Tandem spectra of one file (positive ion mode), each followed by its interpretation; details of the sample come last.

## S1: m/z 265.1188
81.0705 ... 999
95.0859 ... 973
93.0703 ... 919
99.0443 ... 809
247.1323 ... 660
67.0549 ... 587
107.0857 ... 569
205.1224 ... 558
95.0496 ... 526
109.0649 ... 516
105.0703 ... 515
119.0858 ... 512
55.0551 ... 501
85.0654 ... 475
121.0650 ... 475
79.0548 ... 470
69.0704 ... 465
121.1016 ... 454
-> The ion is C13H17N2O4+. Estimated probability 0.95. Retention time: 454 s.
Fragment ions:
121.1016: C9H13+
121.0650: C8H9O+
119.0858: C9H11+
109.0649: C7H9O+
107.0857: C8H11+
105.0703: C8H9+
99.0443: C5H7O2+
95.0859: C7H11+
95.0496: C6H7O+
93.0703: C7H9+
85.0654: C5H9O+
81.0705: C6H9+
79.0548: C6H7+
69.0704: C5H9+
67.0549: C5H7+
55.0551: C4H7+

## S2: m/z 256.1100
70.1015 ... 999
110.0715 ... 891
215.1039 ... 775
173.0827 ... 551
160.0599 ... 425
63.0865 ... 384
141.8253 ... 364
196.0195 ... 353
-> No confident match or formula. Retention time: 699 s.

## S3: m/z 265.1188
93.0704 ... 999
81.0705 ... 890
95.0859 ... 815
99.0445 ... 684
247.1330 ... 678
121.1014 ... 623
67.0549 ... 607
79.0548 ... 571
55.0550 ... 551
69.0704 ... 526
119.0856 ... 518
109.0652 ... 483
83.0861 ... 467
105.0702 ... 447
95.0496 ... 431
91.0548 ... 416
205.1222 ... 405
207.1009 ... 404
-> The ion is C13H17N2O4+. Estimated probability 0.95. Retention time: 509 s.
Fragment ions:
207.1009: C12H15O3+
121.1014: C9H13+
119.0856: C9H11+
109.0652: C7H9O+
105.0702: C8H9+
99.0445: C5H7O2+
95.0859: C7H11+
95.0496: C6H7O+
93.0704: C7H9+
91.0548: C7H7+
83.0861: C6H11+
81.0705: C6H9+
79.0548: C6H7+
69.0704: C5H9+
67.0549: C5H7+
55.0550: C4H7+

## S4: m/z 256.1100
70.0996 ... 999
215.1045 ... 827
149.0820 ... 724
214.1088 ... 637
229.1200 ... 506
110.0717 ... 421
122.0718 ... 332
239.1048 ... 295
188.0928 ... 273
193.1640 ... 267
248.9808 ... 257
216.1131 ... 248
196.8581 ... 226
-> No annotation. Retention time: 661 s.

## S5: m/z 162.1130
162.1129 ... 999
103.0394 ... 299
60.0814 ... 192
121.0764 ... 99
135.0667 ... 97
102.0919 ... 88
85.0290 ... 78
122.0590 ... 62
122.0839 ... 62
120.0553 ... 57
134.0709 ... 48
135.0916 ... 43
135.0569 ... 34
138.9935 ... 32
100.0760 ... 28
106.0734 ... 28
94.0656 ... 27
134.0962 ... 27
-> The ion is C7H16NO3+. Estimated probability 0.99. Retention time: 724 s.
Fragment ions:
162.1129: C7H16NO3+ precursor
103.0394: C4H7O3+
102.0919: C5H12NO+
100.0760: C5H10NO+
94.0656: C6H8N+
85.0290: C4H5O2+
60.0814: C3H10N+

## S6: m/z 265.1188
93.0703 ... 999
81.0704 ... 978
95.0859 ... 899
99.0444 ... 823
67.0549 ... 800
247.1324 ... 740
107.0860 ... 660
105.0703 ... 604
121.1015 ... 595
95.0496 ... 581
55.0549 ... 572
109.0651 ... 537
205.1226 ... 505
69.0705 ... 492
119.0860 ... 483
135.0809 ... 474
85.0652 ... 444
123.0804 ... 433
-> The ion is C13H17N2O4+. Estimated probability 0.95. Retention time: 481 s.
Fragment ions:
135.0809: C9H11O+
123.0804: C8H11O+
121.1015: C9H13+
119.0860: C9H11+
109.0651: C7H9O+
107.0860: C8H11+
105.0703: C8H9+
99.0444: C5H7O2+
95.0859: C7H11+
95.0496: C6H7O+
93.0703: C7H9+
85.0652: C5H9O+
81.0704: C6H9+
69.0705: C5H9+
67.0549: C5H7+
55.0549: C4H7+

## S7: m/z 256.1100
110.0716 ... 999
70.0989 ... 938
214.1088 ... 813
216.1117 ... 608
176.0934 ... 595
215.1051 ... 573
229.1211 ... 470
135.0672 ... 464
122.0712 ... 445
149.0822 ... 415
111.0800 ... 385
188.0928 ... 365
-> Unknown. Retention time: 712 s.

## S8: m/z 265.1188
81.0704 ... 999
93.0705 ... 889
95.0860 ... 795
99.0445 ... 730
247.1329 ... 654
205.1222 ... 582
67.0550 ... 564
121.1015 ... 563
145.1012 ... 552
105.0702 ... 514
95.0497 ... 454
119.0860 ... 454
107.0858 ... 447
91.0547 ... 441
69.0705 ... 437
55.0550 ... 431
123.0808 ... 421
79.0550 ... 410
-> The ion is C13H17N2O4+. Estimated probability 0.95. Retention time: 467 s.
Fragment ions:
145.1012: C11H13+
123.0808: C8H11O+
121.1015: C9H13+
119.0860: C9H11+
107.0858: C8H11+
105.0702: C8H9+
99.0445: C5H7O2+
95.0860: C7H11+
95.0497: C6H7O+
93.0705: C7H9+
91.0547: C7H7+
81.0704: C6H9+
79.0550: C6H7+
69.0705: C5H9+
67.0550: C5H7+
55.0550: C4H7+

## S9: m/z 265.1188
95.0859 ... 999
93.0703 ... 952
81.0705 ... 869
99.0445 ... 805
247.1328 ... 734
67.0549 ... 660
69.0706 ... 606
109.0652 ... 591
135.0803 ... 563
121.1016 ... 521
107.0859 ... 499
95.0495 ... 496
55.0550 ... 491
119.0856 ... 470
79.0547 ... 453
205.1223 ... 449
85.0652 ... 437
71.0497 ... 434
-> The ion is C13H17N2O4+. Estimated probability 0.95. Retention time: 475 s.
Fragment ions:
135.0803: C9H11O+
121.1016: C9H13+
119.0856: C9H11+
109.0652: C7H9O+
107.0859: C8H11+
99.0445: C5H7O2+
95.0859: C7H11+
95.0495: C6H7O+
93.0703: C7H9+
85.0652: C5H9O+
81.0705: C6H9+
79.0547: C6H7+
71.0497: C4H7O+
69.0706: C5H9+
67.0549: C5H7+
55.0550: C4H7+

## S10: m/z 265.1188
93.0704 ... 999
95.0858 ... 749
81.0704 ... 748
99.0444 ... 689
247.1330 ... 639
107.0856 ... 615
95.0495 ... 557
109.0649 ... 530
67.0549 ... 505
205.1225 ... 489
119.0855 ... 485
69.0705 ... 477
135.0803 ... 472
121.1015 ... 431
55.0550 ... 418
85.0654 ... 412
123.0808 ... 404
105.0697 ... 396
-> The ion is C13H17N2O4+. Estimated probability 0.95. Retention time: 517 s.
Fragment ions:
135.0803: C9H11O+
123.0808: C8H11O+
121.1015: C9H13+
119.0855: C9H11+
109.0649: C7H9O+
107.0856: C8H11+
105.0697: C8H9+
99.0444: C5H7O2+
95.0858: C7H11+
95.0495: C6H7O+
93.0704: C7H9+
85.0654: C5H9O+
81.0704: C6H9+
69.0705: C5H9+
67.0549: C5H7+
55.0550: C4H7+

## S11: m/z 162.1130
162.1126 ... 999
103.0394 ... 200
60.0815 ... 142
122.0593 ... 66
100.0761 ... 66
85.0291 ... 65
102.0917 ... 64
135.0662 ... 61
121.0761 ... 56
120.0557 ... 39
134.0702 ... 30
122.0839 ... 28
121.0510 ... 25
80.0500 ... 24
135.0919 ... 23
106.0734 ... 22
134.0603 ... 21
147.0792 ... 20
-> The ion is C7H16NO3+. Estimated probability 0.99. Retention time: 725 s.
Fragment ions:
162.1126: C7H16NO3+ precursor
103.0394: C4H7O3+
102.0917: C5H12NO+
100.0761: C5H10NO+
85.0291: C4H5O2+
80.0500: C5H6N+
60.0815: C3H10N+

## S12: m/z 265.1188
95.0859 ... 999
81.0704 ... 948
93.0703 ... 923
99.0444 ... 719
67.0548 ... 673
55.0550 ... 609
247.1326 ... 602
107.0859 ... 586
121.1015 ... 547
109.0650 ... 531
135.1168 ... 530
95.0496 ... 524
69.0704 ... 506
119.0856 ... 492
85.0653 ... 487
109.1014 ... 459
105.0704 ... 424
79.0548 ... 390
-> The ion is C13H17N2O4+. Estimated probability 0.95. Retention time: 514 s.
Fragment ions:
135.1168: C10H15+
121.1015: C9H13+
119.0856: C9H11+
109.1014: C8H13+
109.0650: C7H9O+
107.0859: C8H11+
105.0704: C8H9+
99.0444: C5H7O2+
95.0859: C7H11+
95.0496: C6H7O+
93.0703: C7H9+
85.0653: C5H9O+
81.0704: C6H9+
79.0548: C6H7+
69.0704: C5H9+
67.0548: C5H7+
55.0550: C4H7+

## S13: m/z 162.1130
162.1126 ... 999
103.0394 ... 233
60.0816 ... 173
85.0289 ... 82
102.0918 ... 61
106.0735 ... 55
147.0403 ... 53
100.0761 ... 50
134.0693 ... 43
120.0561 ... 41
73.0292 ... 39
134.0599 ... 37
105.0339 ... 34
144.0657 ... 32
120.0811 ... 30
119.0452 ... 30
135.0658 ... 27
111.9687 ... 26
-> The ion is C7H16NO3+. Estimated probability 0.99. Retention time: 727 s.
Fragment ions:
162.1126: C7H16NO3+ precursor
103.0394: C4H7O3+
102.0918: C5H12NO+
100.0761: C5H10NO+
85.0289: C4H5O2+
73.0292: C3H5O2+
60.0816: C3H10N+

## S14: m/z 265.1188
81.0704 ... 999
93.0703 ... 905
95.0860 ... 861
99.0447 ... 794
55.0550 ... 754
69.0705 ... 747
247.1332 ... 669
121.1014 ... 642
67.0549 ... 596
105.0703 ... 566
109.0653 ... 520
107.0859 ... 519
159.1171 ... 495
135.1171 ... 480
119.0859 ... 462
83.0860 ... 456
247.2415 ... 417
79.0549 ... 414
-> The ion is C13H17N2O4+. Estimated probability 0.95. Retention time: 511 s.
Fragment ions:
159.1171: C12H15+
135.1171: C10H15+
121.1014: C9H13+
119.0859: C9H11+
109.0653: C7H9O+
107.0859: C8H11+
105.0703: C8H9+
99.0447: C5H7O2+
95.0860: C7H11+
93.0703: C7H9+
83.0860: C6H11+
81.0704: C6H9+
79.0549: C6H7+
69.0705: C5H9+
67.0549: C5H7+
55.0550: C4H7+

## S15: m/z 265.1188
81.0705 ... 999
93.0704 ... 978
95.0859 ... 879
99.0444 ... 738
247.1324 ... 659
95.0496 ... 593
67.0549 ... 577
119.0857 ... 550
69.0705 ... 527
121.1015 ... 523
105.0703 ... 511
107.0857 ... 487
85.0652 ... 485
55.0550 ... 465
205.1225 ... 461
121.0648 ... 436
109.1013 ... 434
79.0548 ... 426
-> The ion is C13H17N2O4+. Estimated probability 0.95. Retention time: 474 s.
Fragment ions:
121.1015: C9H13+
121.0648: C8H9O+
119.0857: C9H11+
109.1013: C8H13+
107.0857: C8H11+
105.0703: C8H9+
99.0444: C5H7O2+
95.0859: C7H11+
95.0496: C6H7O+
93.0704: C7H9+
85.0652: C5H9O+
81.0705: C6H9+
79.0548: C6H7+
69.0705: C5H9+
67.0549: C5H7+
55.0550: C4H7+

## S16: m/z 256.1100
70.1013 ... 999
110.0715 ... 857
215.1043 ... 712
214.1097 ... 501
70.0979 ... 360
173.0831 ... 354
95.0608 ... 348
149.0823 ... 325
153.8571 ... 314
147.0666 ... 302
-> No annotation. Retention time: 674 s.

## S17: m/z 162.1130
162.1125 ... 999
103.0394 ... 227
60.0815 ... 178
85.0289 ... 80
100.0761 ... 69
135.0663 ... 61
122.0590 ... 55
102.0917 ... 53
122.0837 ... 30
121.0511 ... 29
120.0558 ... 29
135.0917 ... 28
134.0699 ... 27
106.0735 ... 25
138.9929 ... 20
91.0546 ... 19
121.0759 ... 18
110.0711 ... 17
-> The ion is C7H16NO3+. Estimated probability 1.00. Retention time: 725 s.
Fragment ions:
162.1125: C7H16NO3+ precursor
103.0394: C4H7O3+
102.0917: C5H12NO+
100.0761: C5H10NO+
91.0546: C7H7+
85.0289: C4H5O2+
60.0815: C3H10N+

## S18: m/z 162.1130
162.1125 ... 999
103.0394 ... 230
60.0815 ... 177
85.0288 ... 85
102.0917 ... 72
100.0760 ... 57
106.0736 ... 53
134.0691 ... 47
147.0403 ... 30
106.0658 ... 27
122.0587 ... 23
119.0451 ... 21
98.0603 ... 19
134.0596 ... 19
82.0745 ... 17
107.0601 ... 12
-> The ion is C7H16NO3+. Estimated probability 1.00. Retention time: 727 s.
Fragment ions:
162.1125: C7H16NO3+ precursor
103.0394: C4H7O3+
102.0917: C5H12NO+
100.0760: C5H10NO+
98.0603: C5H8NO+
85.0288: C4H5O2+
60.0815: C3H10N+

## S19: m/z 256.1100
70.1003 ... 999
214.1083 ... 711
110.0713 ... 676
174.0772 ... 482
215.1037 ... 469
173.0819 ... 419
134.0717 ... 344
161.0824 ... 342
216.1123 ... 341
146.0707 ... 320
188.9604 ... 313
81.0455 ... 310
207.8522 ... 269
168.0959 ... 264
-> Unassigned. Retention time: 713 s.

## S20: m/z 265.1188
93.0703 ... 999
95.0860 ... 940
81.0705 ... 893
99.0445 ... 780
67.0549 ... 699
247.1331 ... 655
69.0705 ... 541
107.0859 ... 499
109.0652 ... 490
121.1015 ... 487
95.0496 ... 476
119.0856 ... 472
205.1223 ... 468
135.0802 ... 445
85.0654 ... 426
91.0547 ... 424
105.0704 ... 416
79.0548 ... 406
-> The ion is C13H17N2O4+. Estimated probability 0.95. Retention time: 453 s.
Fragment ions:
135.0802: C9H11O+
121.1015: C9H13+
119.0856: C9H11+
109.0652: C7H9O+
107.0859: C8H11+
105.0704: C8H9+
99.0445: C5H7O2+
95.0860: C7H11+
95.0496: C6H7O+
93.0703: C7H9+
91.0547: C7H7+
85.0654: C5H9O+
81.0705: C6H9+
79.0548: C6H7+
69.0705: C5H9+
67.0549: C5H7+

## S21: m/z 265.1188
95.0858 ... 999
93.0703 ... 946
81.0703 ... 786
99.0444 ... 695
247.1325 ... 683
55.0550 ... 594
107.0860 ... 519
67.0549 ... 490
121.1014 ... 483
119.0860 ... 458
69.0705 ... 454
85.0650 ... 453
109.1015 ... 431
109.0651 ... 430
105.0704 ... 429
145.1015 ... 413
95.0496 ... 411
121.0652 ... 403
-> The ion is C13H17N2O4+. Estimated probability 0.95. Retention time: 521 s.
Fragment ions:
145.1015: C11H13+
121.1014: C9H13+
121.0652: C8H9O+
119.0860: C9H11+
109.1015: C8H13+
109.0651: C7H9O+
107.0860: C8H11+
105.0704: C8H9+
99.0444: C5H7O2+
95.0858: C7H11+
95.0496: C6H7O+
93.0703: C7H9+
85.0650: C5H9O+
81.0703: C6H9+
69.0705: C5H9+
67.0549: C5H7+
55.0550: C4H7+

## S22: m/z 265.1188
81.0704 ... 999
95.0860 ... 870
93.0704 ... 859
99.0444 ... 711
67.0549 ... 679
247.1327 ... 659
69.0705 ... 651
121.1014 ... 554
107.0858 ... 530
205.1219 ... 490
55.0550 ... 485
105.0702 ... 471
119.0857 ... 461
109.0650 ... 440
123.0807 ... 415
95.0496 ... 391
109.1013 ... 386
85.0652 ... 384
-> The ion is C13H17N2O4+. Estimated probability 0.95. Retention time: 452 s.
Fragment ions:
123.0807: C8H11O+
121.1014: C9H13+
119.0857: C9H11+
109.1013: C8H13+
109.0650: C7H9O+
107.0858: C8H11+
105.0702: C8H9+
99.0444: C5H7O2+
95.0860: C7H11+
95.0496: C6H7O+
93.0704: C7H9+
85.0652: C5H9O+
81.0704: C6H9+
69.0705: C5H9+
67.0549: C5H7+
55.0550: C4H7+

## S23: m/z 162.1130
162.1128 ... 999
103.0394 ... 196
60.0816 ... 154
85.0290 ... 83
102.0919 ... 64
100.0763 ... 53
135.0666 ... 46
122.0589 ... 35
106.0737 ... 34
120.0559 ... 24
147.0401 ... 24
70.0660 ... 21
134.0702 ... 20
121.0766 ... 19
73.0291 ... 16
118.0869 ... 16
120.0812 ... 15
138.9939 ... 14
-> The ion is C7H16NO3+. Estimated probability 1.00. Retention time: 726 s.
Fragment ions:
162.1128: C7H16NO3+ precursor
118.0869: C5H12NO2+
103.0394: C4H7O3+
102.0919: C5H12NO+
100.0763: C5H10NO+
85.0290: C4H5O2+
73.0291: C3H5O2+
70.0660: C4H8N+
60.0816: C3H10N+

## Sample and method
Source given for the study: chemicals
Mass spectrometer: Q Exactive Plus
Sample: dose: 50 uM; setting: Metal surface; time: 45 min; material: phenylacetyl L-glutamine
Title: Swabbing Project Massive Documents data
Tags: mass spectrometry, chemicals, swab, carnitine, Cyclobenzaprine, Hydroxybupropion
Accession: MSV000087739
